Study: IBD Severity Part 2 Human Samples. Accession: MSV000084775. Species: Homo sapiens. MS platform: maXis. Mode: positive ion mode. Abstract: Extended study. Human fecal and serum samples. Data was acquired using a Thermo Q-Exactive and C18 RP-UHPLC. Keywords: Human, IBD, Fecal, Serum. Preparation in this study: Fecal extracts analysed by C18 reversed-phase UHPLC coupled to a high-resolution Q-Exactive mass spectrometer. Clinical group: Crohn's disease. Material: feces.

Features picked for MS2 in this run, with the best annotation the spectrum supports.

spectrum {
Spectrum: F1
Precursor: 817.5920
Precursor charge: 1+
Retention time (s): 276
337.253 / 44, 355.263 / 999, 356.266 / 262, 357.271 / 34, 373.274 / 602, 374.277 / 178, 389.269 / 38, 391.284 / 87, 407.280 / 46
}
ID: The ion is C48H81O10+. Class: Steroids and steroid derivatives. Confidence 1.00.
Ranked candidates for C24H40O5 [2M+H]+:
cholic acid, CC(CCC(=O)O)C1CCC2C3C(O)CC4CC(O)CCC4(C)C3CC(O)C12C (0.30)
other (0.70)
Fragment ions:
m/z 355.263 C24H35O2+
m/z 373.274 C24H37O3+
m/z 391.284 C24H39O4+
m/z 407.280 C24H39O5+

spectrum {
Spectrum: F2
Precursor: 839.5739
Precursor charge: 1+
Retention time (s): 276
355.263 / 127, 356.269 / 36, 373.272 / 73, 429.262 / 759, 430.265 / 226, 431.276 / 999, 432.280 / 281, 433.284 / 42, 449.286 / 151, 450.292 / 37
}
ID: The ion is C48H80NaO10+. Class: Steroids and steroid derivatives. Confidence 1.00.
Ranked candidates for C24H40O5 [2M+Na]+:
cholic acid, CC(CCC(=O)O)C1CCC2C3C(O)CC4CC(O)CCC4(C)C3CC(O)C12C (0.30)
Muricholic acid, CC(CCC(=O)O)C1CCC2C3C(O)C(O)C4CC(O)CCC4(C)C3CCC12C (0.10)
avicholic acid, CC(CCC(=O)O)C1C(O)CC2C3C(O)CC4CC(O)CCC4(C)C3CCC21C (0.04)
3a,4b,12a-Trihydroxy-5b-cholanoic acid, CC(CCC(=O)O)C1CCC2C3CCC4C(O)C(O)CCC4(C)C3CC(O)C12C (0.04)
6a,12a-Dihydroxylithocholic acid, CC(CCC(=O)O)C1CCC2C3CC(O)C4CC(O)CCC4(C)C3CC(O)C12C (0.04)
other (0.48)

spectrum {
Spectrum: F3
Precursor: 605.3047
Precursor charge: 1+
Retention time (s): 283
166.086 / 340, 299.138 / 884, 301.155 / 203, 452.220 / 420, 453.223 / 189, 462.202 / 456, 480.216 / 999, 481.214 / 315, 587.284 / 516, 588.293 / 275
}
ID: Likely formula C33H40N4O7 ([M+H]+, ion C33H41N4O7+). Class: Tetrapyrroles and derivatives. Confidence 0.97.
Fragment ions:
m/z 166.086 C9H12NO2+
m/z 587.284 C33H39N4O6+ loss of H2O

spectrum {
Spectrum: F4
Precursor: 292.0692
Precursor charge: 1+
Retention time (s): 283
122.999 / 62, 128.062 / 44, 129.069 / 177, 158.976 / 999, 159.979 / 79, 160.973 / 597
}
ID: The ion is C16H16Cl2N+. Class: Tetralins. Confidence 1.00.
Fragment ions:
m/z 122.999 C7H4Cl+ loss of C9H12ClN
m/z 129.069 C10H9+ loss of C6H7Cl2N
m/z 158.976 C7H5Cl2+ loss of C9H11N

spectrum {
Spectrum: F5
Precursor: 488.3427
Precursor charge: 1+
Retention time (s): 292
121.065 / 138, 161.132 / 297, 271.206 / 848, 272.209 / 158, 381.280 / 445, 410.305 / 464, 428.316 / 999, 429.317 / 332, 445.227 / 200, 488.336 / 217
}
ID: Likely formula C29H45NO5 ([M+H]+, ion C29H46NO5+). Class: Steroids and steroid derivatives. Confidence 0.95.
Fragment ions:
m/z 121.065 C8H9O+
m/z 161.132 C12H17+
m/z 271.206 C19H27O+
m/z 381.280 C26H37O2+ loss of C3H9NO3
m/z 410.305 C27H40NO2+ loss of C2H6O3
m/z 428.316 C27H42NO3+ loss of C2H4O2
m/z 488.336 C29H46NO5+ (precursor)

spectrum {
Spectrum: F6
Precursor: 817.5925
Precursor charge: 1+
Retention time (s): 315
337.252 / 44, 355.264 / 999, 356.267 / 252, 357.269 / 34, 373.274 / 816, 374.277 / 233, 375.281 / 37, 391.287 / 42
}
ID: The ion is C48H81O10+. Class: Steroids and steroid derivatives. Confidence 1.00.
Ranked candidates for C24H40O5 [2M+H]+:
cholic acid, CC(CCC(=O)O)C1CCC2C3C(O)CC4CC(O)CCC4(C)C3CC(O)C12C (0.30)
other (0.70)
Fragment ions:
m/z 337.252 C24H33O+
m/z 355.264 C24H35O2+
m/z 373.274 C24H37O3+
m/z 391.287 C24H39O4+

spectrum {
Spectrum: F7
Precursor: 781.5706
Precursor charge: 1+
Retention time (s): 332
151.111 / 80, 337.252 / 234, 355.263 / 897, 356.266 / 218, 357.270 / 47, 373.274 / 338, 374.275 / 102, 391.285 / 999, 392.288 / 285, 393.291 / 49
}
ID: The ion is C48H77O8+. Class: Steroids and steroid derivatives. Confidence 1.00.
Fragment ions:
m/z 151.111 C10H15O+
m/z 337.252 C24H33O+
m/z 355.263 C24H35O2+
m/z 373.274 C24H37O3+
m/z 391.285 C24H39O4+

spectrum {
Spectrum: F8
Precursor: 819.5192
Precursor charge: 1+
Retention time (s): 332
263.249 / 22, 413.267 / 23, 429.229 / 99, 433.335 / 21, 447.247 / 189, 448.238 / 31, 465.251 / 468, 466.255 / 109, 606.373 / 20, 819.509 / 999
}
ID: The ion is C48H76KO8+. Another ion of the same compound would help confirm this. Confidence 0.95.
Fragment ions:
m/z 429.229 C25H33O6+
m/z 465.251 C25H37O8+
m/z 819.509 C48H76KO8+ (precursor)
